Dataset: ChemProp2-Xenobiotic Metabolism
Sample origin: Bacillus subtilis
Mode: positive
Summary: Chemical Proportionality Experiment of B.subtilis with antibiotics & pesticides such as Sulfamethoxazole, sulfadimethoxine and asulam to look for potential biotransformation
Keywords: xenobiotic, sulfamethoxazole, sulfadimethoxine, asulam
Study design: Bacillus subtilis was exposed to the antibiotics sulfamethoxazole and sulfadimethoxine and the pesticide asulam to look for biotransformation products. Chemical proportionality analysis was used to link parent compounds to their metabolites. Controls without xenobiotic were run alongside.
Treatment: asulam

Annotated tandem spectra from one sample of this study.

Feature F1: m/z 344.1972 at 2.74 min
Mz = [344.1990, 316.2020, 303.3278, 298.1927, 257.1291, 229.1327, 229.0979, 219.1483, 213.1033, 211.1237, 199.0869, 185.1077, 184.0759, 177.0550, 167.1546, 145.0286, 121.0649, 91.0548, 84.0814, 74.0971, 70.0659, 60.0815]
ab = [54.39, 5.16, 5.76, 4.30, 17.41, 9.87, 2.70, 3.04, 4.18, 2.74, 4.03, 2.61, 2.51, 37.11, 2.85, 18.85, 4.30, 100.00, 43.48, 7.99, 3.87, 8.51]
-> Composition C19H26N3O3+; not identified further. (p = 0.93).
Peaks: 60.0815: C3H10N+ | 74.0971: C4H12N+ | 84.0814: C5H10N+ | 91.0548: C7H7+ | 121.0649: C8H9O+ | 145.0286: C9H5O2+ | 177.0550: C10H9O3+ | 199.0869: C12H11N2O+ | 213.1033: C13H13N2O+ | 257.1291: C15H17N2O2+ | 298.1927: C18H24N3O+ | 316.2020: C18H26N3O2+ | 344.1990: C19H26N3O3+ (precursor)

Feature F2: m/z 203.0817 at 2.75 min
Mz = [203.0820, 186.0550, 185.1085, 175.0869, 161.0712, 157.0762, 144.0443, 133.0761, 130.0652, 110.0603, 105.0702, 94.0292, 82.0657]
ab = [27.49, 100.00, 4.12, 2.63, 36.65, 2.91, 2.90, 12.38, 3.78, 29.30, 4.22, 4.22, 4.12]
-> Ion formula probably C11H11N2O2+. (p = 0.83).
Peaks: 82.0657: C5H8N+ | 94.0292: C5H4NO+ | 105.0702: C8H9+ | 110.0603: C6H8NO+ | 133.0761: C8H9N2+ | 161.0712: C9H9N2O+ | 186.0550: C11H8NO2+ | 203.0820: C11H11N2O2+ (precursor)

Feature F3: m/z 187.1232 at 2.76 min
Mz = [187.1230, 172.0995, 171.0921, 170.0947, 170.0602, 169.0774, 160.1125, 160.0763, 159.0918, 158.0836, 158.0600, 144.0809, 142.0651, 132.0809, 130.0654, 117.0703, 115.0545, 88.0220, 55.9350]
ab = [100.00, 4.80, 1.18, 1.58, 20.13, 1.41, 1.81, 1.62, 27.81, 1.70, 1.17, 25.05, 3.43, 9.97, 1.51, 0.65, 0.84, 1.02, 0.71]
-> Composition C12H15N2+; not identified further. (p = 0.99).
Peaks: 130.0654: C9H8N+ | 132.0809: C9H10N+ | 142.0651: C10H8N+ | 144.0809: C10H10N+ | 159.0918: C10H11N2+ | 160.1125: C11H14N+ | 171.0921: C11H11N2+ | 172.0995: C11H12N2+• | 187.1230: C12H15N2+ (precursor)
